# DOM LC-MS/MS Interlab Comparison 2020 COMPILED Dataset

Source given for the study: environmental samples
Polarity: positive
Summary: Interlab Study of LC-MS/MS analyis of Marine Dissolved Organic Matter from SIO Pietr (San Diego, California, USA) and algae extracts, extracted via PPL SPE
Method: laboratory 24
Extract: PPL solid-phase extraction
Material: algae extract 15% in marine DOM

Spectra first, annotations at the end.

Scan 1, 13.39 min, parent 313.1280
147.0805 ; intensité 27 <C10H11O+ (loss of C5H10O6)>
161.0961 ; intensité 31 <C11H13O+ (loss of C4H8O6)>
175.0753 ; intensité 62 <C11H11O2+ (loss of C4H10O5)>
189.0910 ; intensité 53 <C12H13O2+ (loss of C3H8O5)>
193.0862 ; intensité 49 <C11H13O3+ (loss of C4H8O4)>
203.0703 ; intensité 40 <C12H11O3+ (loss of C3H10O4)>
203.1069 ; intensité 29 <C13H15O2+ (loss of C2H6O5)>
207.0649 ; intensité 28 <C11H11O4+ (loss of C4H10O3)>
207.1018 ; intensité 55 <C12H15O3+ (loss of C3H6O4)>
217.0859 ; intensité 42 <C13H13O3+ (loss of C2H8O4)>
221.0808 ; intensité 54 <C12H13O4+ (loss of C3H8O3)>
235.0965 ; intensité 100 <C13H15O4+ (loss of C2H6O3)>
239.0914 ; intensité 28 <C12H15O5+ (loss of C3H6O2)>
249.1123 ; intensité 45 <C14H17O4+ (loss of CH2O2 + H2O)>
253.1072 ; intensité 60 <C13H17O5+ (loss of C2H4O2)>
263.0916 ; intensité 54 <C14H15O5+ (loss of CH6O2)>
267.1227 ; intensité 54 <C14H19O5+ (loss of CH2O2)>
277.1070 ; intensité 28 <C15H17O5+ (loss of 2 H2O)>
281.1021 ; intensité 61 <C14H17O6+ (loss of CH4O)>
295.1175 ; intensité 60 <C15H19O6+ (loss of H2O)>
295.1541 ; intensité 27
313.1261 ; intensité 34 <C15H21O7+ (precursor)>
Scan 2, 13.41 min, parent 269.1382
125.0598 ; intensité 40 <C7H9O2+ (loss of C7H12O3)>
149.0598 ; intensité 50 <C9H9O2+ (loss of C5H12O3)>
163.0753 ; intensité 61 <C10H11O2+ (loss of C4H10O3)>
165.0912 ; intensité 37 <C10H13O2+ (loss of C4H8O3)>
173.0961 ; intensité 34 <C12H13O+ (loss of C2H8O4)>
177.0547 ; intensité 60
177.0910 ; intensité 56 <C11H13O2+ (loss of C3H8O3)>
181.0859 ; intensité 40 <C10H13O3+ (loss of C4H8O2)>
191.0702 ; intensité 67 <C11H11O3+ (loss of C3H10O2)>
191.1066 ; intensité 70 <C12H15O2+ (loss of C2H6O3)>
205.1224 ; intensité 38 <C13H17O2+ (loss of CH2O2 + H2O)>
209.0810 ; intensité 83 <C11H13O4+ (loss of C3H8O)>
209.1173 ; intensité 65 <C12H17O3+ (loss of C2H4O2)>
219.1014 ; intensité 40 <C13H15O3+ (loss of CH6O2)>
223.0966 ; intensité 50 <C12H15O4+ (loss of C2H6O)>
223.1329 ; intensité 37 <C13H19O3+ (loss of CH2O2)>
226.1465 ; intensité 96
233.1173 ; intensité 42 <C14H17O3+ (loss of 2 H2O)>
237.0761 ; intensité 59
237.1122 ; intensité 43 <C13H17O4+ (loss of CH4O)>
251.1279 ; intensité 100 <C14H19O4+ (loss of H2O)>
269.1381 ; intensité 74 <C14H21O5+ (precursor)>
Scan 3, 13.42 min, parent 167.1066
57.0338 ; intensité 28 <C3H5O+ (loss of C7H10O)>
79.0543 ; intensité 13 <C6H7+ (loss of C4H8O2)>
81.0699 ; intensité 8 <C6H9+ (loss of C4H6O2)>
93.0699 ; intensité 23 <C7H9+ (loss of C3H6O2)>
105.0335 ; intensité 7 <C7H5O+ (loss of C3H10O)>
107.0491 ; intensité 36 <C7H7O+ (loss of C3H8O)>
107.0855 ; intensité 41 <C8H11+ (loss of C2H4O2)>
109.0648 ; intensité 18 <C7H9O+ (loss of C3H6O)>
111.0804 ; intensité 64 <C7H11O+ (loss of C3H4O)>
121.0648 ; intensité 12 <C8H9O+ (loss of C2H6O)>
121.1012 ; intensité 41 <C9H13+ (loss of CH2O2)>
123.0803 ; intensité 7 <C8H11O+ (loss of C2H4O)>
125.0598 ; intensité 9 <C7H9O2+ (loss of C3H6)>
125.0962 ; intensité 9 <C8H13O+ (loss of C2H2O)>
131.0855 ; intensité 7 <C10H11+ (loss of 2 H2O)>
135.0441 ; intensité 9
139.0753 ; intensité 14 <C8H11O2+ (loss of C2H4)>
139.1116 ; intensité 11 <C9H15O+ (loss of CO)>
149.0597 ; intensité 7
149.0961 ; intensité 37 <C10H13O+ (loss of H2O)>
149.1325 ; intensité 8
167.1067 ; intensité 100 <C10H15O2+ (precursor)>
Scan 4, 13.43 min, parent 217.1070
69.0700 ; intensité 7 <C5H9+ (loss of C5H8O5)>
89.0598 ; intensité 4 <C4H9O2+ (loss of C6H8O3)>
97.0648 ; intensité 19 <C6H9O+ (loss of C4H8O4)>
111.0441 ; intensité 26 <C6H7O2+ (loss of C4H10O3)>
111.1168 ; intensité 14 <C8H15+ (loss of C2H2O5)>
113.0597 ; intensité 10 <C6H9O2+ (loss of C4H8O3)>
121.1011 ; intensité 3
125.0598 ; intensité 93 <C7H9O2+ (loss of C3H8O3)>
129.0546 ; intensité 4
129.0911 ; intensité 4
143.0704 ; intensité 14 <C7H11O3+ (loss of C3H6O2)>
153.0547 ; intensité 100 <C8H9O3+ (loss of C2H8O2)>
155.0703 ; intensité 20 <C8H11O3+ (loss of C2H6O2)>
157.0860 ; intensité 42 <C8H13O3+ (loss of C2H4O2)>
157.1012 ; intensité 6
161.0962 ; intensité 3
171.0652 ; intensité 5 <C8H11O4+ (loss of C2H6O)>
171.1168 ; intensité 5
173.0810 ; intensité 27 <C8H13O4+ (loss of C2H4O)>
185.0809 ; intensité 25 <C9H13O4+ (loss of CH4O)>
189.0910 ; intensité 6
217.1071 ; intensité 25 <C10H17O5+ (precursor)>
Scan 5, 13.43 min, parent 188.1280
69.0700 ; intensité 5 <C5H9+ (loss of C4H9NO3)>
71.0856 ; intensité 10 <C5H11+ (loss of C4H7NO3)>
83.0856 ; intensité 6 <C6H11+ (loss of C3H7NO3)>
88.1121 ; intensité 8 <C5H14N+ (loss of C4H4O3)>
97.1012 ; intensité 13 <C7H13+ (loss of C2H5NO3)>
107.0856 ; intensité 15 <C8H11+ (loss of CH7NO3)>
111.0804 ; intensité 4
114.0914 ; intensité 17 <C6H12NO+ (loss of C3H6O2)>
124.1121 ; intensité 6 <C8H14N+ (loss of CH2O2 + H2O)>
125.0962 ; intensité 27 <C8H13O+ (loss of CH5NO2)>
135.0805 ; intensité 16 <C9H11O+ (loss of 2 H2O + NH3)>
138.0631 ; intensité 4
142.0945 ; intensité 4
142.1228 ; intensité 17 <C8H16NO+ (loss of CH2O2)>
152.1071 ; intensité 4
153.0910 ; intensité 21 <C9H13O2+ (loss of H2O + NH3)>
156.1021 ; intensité 17 <C8H14NO2+ (loss of CH4O)>
170.0895 ; intensité 4
170.1176 ; intensité 100 <C9H16NO2+ (loss of H2O)>
171.1015 ; intensité 6 <C9H15O3+ (loss of NH3)>
174.1125 ; intensité 20 <C8H16NO3+ (loss of CH2)>
188.1282 ; intensité 51 <C9H18NO3+ (precursor)>

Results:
1 (313.1280): Ion C15H21O7+, likely [M+H]+ of C15H20O7; structure open. Estimated probability 0.94.
2 (269.1382): Ion C14H21O5+, likely [M+H]+ of C14H20O5; structure open. Estimated probability 0.94.
3 (167.1066): Composition C10H15O2+; not identified further.
4 (217.1070): Ion C10H17O5+, likely [M+H]+ of C10H16O5; structure open.
Possible structures for C10H16O5 [M+H]+ (probability): dimethyl 4-oxooctanedioate, COC(=O)CCCC(=O)CCC(=O)OC, p=6% | dimethyl 3-acetylhexanedioate, COC(=O)CCC(CC(=O)OC)C(C)=O, p=4% | none of these, p=90%
5 (188.1280): Ion C9H18NO3+, likely [M+H]+ of C9H17NO3; structure open. Likely class: Fatty Acyls.
Possible structures for C9H17NO3 [M+H]+ (probability): 9-amino-9-oxononanoic acid, NC(=O)CCCCCCCC(=O)O, p=31% | 8-amino-7-oxononanoic acid, CC(N)C(=O)CCCCCC(=O)O, p=7% | 8-amino-2-methyl-8-oxooctanoic acid, CC(CCCCCC(N)=O)C(=O)O, p=5% | none of these, p=57%
